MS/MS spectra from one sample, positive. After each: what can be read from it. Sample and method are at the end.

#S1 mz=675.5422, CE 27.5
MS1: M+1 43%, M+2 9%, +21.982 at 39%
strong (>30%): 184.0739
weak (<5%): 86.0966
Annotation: Lipid: SM 32:1;O2 (C37H75N2O6P, [M+H]+). Retention time: 7.2 min.

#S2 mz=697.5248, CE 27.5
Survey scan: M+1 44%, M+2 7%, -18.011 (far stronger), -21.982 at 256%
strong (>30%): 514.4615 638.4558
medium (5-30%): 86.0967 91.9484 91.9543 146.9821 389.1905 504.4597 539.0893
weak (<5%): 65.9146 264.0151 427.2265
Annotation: Lipid SM 32:1;O2 (C37H75N2O6P, [M+Na]+); chains and positions are not fixed. Retention time: 7.2 min.

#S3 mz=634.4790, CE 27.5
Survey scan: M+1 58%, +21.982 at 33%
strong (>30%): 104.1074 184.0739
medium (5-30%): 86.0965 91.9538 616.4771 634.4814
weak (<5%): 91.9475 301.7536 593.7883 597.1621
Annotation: Ion C34H69NO7P+, likely [M+H]+ of C34H68NO7P; structure open. Class: Glycerophospholipids. Retention time: 7.2 min.

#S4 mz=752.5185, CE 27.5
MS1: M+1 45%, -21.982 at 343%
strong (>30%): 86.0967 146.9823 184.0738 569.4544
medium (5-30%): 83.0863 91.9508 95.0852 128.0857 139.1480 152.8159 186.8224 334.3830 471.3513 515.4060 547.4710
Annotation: Ion C40H76NNaO8P+, likely [M+Na]+ of C40H76NO8P; structure open. Retention time: 7.3 min.

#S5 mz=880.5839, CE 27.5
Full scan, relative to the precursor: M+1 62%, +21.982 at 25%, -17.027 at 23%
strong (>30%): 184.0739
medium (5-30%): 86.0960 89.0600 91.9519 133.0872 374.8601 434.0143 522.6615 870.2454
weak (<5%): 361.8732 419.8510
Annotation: PC 44:11, C52H82NO8P, [M+H]+; phosphatidylcholine by its class-specific fragments. Retention time: 7.3 min.

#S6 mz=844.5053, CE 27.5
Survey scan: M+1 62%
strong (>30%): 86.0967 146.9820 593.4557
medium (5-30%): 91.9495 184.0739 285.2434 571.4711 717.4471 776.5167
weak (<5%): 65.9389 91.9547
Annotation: No confident match or formula. Retention time: 7.3 min.

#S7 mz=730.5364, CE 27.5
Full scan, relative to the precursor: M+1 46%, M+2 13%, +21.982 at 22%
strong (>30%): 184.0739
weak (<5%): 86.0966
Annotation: Composition C40H77NO8P+; not identified further. Class: Glycerophospholipids. Retention time: 7.3 min.

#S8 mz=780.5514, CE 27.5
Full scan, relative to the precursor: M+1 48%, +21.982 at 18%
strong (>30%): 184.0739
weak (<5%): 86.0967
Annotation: Ion C44H79NO8P+, likely [M+H]+ of C44H78NO8P; structure open. Class: Glycerophospholipids. Retention time: 7.4 min.

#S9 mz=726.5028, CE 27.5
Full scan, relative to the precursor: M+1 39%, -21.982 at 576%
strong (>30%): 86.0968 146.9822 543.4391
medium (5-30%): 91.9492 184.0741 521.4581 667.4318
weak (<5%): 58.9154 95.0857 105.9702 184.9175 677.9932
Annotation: Lipid PC 30:1 (C38H74NO8P, [M+Na]+); chains and positions are not fixed. Retention time: 7.4 min.

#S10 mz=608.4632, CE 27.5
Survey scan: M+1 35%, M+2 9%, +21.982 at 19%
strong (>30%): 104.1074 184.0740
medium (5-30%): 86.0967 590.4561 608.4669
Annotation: Lipid: LPC 24:0 (C32H66NO7P, [M+H]+). Retention time: 7.5 min.

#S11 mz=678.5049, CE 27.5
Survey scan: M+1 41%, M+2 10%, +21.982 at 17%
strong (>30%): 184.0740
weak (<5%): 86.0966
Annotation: Fragments are those of a phosphatidylcholine. Mass fits PC 28:0, C36H72NO8P, as [M+H]+. Sum composition; the individual chains are not resolved. Retention time: 7.5 min.

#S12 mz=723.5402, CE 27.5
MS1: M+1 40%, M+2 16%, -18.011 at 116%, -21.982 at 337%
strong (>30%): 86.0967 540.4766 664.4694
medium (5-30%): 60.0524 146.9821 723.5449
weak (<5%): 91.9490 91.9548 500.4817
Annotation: Lipid SM 34:2;O2 (C39H77N2O6P, [M+Na]+); chains and positions are not fixed. Retention time: 7.5 min.

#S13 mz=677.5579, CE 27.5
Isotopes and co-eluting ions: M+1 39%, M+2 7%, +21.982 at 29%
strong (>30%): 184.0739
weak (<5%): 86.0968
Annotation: SM 32:0;O2, C37H77N2O6P, [M+H]+; sphingomyelin by its class-specific fragments. Retention time: 7.5 min.

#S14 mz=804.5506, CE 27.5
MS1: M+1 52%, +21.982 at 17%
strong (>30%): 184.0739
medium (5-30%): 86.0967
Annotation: Lipid PC 38:7 (C46H78NO8P, [M+H]+); chains and positions are not fixed. Retention time: 7.5 min.

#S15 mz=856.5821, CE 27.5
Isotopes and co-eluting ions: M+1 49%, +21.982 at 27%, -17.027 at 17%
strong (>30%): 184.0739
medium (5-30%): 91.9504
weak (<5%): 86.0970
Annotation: phosphatidylcholine; PC 42:9; C50H82NO8P; [M+H]+. Retention time: 7.5 min.

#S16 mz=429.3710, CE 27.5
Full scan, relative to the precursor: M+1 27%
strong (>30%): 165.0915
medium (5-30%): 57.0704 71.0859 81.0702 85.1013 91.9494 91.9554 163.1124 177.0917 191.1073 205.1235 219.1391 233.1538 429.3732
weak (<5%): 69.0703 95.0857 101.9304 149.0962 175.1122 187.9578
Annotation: Composition C29H49O2+; not identified further. Retention time: 7.5 min.
Candidates, with the chance of each: Cc1c(C)c2c(c(C)c1O)C=CC(C)(CCCC(C)CCCC(C)CCCC(C)C)O2 as [M+H]+ (12%); Tocopherylquinone, CC1=C(C)C(=O)C(CCC(C)(O)CCCC(C)CCCC(C)CCCC(C)C)=C(C)C1=O as [M+H-H2O]+ (9%); Cc1c(C)c2c(c(C)c1O)CCC(C)(CCCC(C)CCCC(C)CCCC(C)(C)O)O2 as [M+H-H2O]+ (4%); 13-hydroxy-alpha-tocopherol, Cc1c(C)c2c(c(C)c1O)CCC(C)(CCCC(C)CCCC(C)CCCC(C)CO)O2 as [M+H-H2O]+ (3%); none of these (72%)

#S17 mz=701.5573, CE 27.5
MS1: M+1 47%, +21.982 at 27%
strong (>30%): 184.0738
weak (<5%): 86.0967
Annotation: Level 3: SM 34:2;O2 | C39H77N2O6P | [M+H]+. Sum composition; the individual chains are not resolved. Retention time: 7.6 min.

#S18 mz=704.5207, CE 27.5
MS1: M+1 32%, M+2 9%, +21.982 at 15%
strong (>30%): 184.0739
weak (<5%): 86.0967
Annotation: Lipid: PC 30:1 (C38H74NO8P, [M+H]+). Only the total of carbons and double bonds is known. Retention time: 7.6 min.

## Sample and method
MS platform: Thermo Q Exactive Orbitrap
This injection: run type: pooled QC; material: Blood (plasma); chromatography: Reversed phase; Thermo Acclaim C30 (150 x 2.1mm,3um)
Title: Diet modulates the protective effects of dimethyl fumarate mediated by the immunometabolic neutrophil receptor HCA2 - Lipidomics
